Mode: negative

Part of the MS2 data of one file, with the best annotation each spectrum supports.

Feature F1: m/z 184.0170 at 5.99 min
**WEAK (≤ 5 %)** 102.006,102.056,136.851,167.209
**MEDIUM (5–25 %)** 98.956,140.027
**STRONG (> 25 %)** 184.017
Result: C8H7ClNO2-; most likely C8H8ClNO2 as [M-H]-. No structure assigned.
Annotated peaks: 184.017: precursor; 140.027: C7H7ClN- (loss of CO2)

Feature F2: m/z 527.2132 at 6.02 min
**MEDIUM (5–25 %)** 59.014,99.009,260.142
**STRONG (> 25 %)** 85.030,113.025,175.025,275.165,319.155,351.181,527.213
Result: Composition C25H35O12-; not identified further.
Annotated peaks: 527.213: precursor; 351.181: C19H27O6- (loss of C6H8O6); 319.155: C18H23O5-; 275.165: C17H23O3-; 260.142: C16H20O3-•; 175.025: C6H7O6-; 113.025: C5H5O3-; 99.009: C4H3O3-; 85.030: C4H5O2-; 59.014: C2H3O2-

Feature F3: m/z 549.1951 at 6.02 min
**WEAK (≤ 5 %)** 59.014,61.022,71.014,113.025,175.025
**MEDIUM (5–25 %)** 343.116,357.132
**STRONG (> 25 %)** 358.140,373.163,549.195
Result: C25H34NaO12-; most likely C25H36O12 as [M+Na-2H]-. No structure assigned. This ion alone may not settle the call.
Annotated peaks: 549.195: precursor; 373.163: C19H26NaO6- (loss of C6H8O6); 358.140: C18H23NaO6-•; 357.132: C18H22NaO6- (loss of C7H12O6); 343.116: C17H20NaO6-; 175.025: C6H7O6-; 113.025: C5H5O3-; 71.014: C3H3O2-; 59.014: C2H3O2-

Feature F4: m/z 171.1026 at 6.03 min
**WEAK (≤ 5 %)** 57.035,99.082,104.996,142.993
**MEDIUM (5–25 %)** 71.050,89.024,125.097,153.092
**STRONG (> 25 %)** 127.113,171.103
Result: Precursor ion composition C9H15O3-; no structure assigned.
Annotated peaks: 171.103: precursor; 153.092: C9H13O2- (loss of H2O); 127.113: C8H15O- (loss of CO2); 125.097: C8H13O- (loss of CH2O2); 99.082: C6H11O- (loss of C3H4O2); 89.024: C3H5O3- (loss of C6H10); 71.050: C4H7O- (loss of C5H8O2); 57.035: C3H5O- (loss of C6H10O2)

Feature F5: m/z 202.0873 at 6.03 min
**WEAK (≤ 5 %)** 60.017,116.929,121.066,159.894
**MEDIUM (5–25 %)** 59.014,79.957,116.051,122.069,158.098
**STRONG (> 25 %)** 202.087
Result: C12H12NO2-; most likely C12H13NO2 as [M-H]-. No structure assigned.
Ranked candidates for C12H13NO2 [M-H]-: Indole-3-butyric acid, O=C(O)CCCc1c[nH]c2ccccc12 0.43; something else 0.57
Annotated peaks: 202.087: precursor; 158.098: C11H12N- (loss of CO2); 121.066: C8H9O- (loss of C4H3NO); 116.051: C8H6N- (loss of C4H6O2); 59.014: C2H3O2- (loss of C10H9N)

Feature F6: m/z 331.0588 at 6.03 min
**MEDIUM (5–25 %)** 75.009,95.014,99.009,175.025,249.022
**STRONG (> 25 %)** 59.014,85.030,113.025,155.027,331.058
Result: Composition C14H16ClO7-; not identified further. Likely class: Organooxygen compounds.
Annotated peaks: 331.058: precursor; 175.025: C6H7O6- (loss of C8H9ClO); 155.027: C8H8ClO- (loss of C6H8O6); 113.025: C5H5O3-; 99.009: C4H3O3-; 95.014: C5H3O2-; 85.030: C4H5O2-; 75.009: C2H3O3-; 59.014: C2H3O2-

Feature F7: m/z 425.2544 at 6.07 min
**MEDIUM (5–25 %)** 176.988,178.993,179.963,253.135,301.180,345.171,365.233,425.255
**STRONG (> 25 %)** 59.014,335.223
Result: Composition C23H37O7-; not identified further.
Annotated peaks: 425.255: precursor; 365.233: C21H33O5- (loss of C2H4O2); 345.171: C20H25O5- (loss of C3H12O2); 335.223: C20H31O4- (loss of C3H6O3); 59.014: C2H3O2-

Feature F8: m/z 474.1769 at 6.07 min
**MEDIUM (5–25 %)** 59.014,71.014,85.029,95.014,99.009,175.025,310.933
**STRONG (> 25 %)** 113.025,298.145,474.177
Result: C24H28NO9-; most likely C24H29NO9 as [M-H]-. No structure assigned.
Annotated peaks: 474.177: precursor; 298.145: C18H20NO3- (loss of C6H8O6); 175.025: C6H7O6-; 113.025: C5H5O3-; 99.009: C4H3O3-; 95.014: C5H3O2-; 85.029: C4H5O2-; 71.014: C3H3O2-; 59.014: C2H3O2-

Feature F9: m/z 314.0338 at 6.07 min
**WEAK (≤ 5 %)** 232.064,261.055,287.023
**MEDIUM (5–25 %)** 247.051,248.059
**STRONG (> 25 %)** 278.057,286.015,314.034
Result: C15H9ClN3O3-; most likely C15H10ClN3O3 as [M-H]-. No structure assigned.
Ranked candidates for C15H10ClN3O3 [M-H]-: clonazepam, O=C1CN=C(c2ccccc2Cl)c2cc([N+](=O)[O-])ccc2N1 0.33; something else 0.67
Annotated peaks: 314.034: precursor; 286.015: C14H7ClN2O3-•; 278.057: C15H8N3O3- (loss of HCl); 248.059: C15H8N2O2-•

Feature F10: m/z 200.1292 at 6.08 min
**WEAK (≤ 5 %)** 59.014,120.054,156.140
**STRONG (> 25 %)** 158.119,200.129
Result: C10H18NO3-; most likely C10H19NO3 as [M-H]-. No structure assigned. Likely class: Carboxylic acids and derivatives.
Ranked candidates for C10H19NO3 [M-H]-: N-Acetylaminooctanoic acid, CCCCCCC(NC(C)=O)C(=O)O 0.47; 2-acetamido-6-methylheptanoic acid, CC(=O)NC(CCCC(C)C)C(=O)O 0.13; 6-hydroxyimino-3,7-dimethyloctanoic acid, CC(CCC(=NO)C(C)C)CC(=O)O 0.04; something else 0.36
Annotated peaks: 200.129: precursor; 158.119: C8H16NO2- (loss of C2H2O)

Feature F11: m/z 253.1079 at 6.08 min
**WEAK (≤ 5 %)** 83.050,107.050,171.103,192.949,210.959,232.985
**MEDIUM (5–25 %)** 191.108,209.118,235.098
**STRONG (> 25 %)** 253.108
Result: C13H17O5-; most likely C13H18O5 as [M-H]-. No structure assigned.
Annotated peaks: 253.108: precursor; 235.098: C13H15O4- (loss of H2O); 209.118: C12H17O3- (loss of CO2); 191.108: C12H15O2- (loss of CH2O3); 171.103: C9H15O3- (loss of C4H2O2); 107.050: C7H7O- (loss of C6H10O4); 83.050: C5H7O- (loss of C8H10O4)

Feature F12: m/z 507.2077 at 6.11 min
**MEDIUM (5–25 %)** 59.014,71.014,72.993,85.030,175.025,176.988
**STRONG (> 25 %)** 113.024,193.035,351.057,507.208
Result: Composition C22H35O13-; not identified further.
Annotated peaks: 507.208: precursor; 351.057: C12H15O12- (loss of C10H20O); 193.035: C6H9O7-; 176.988: CH5O10-; 175.025: C6H7O6-; 113.024: C5H5O3-; 85.030: C4H5O2-; 72.993: C2HO3-; 71.014: C3H3O2-; 59.014: C2H3O2-
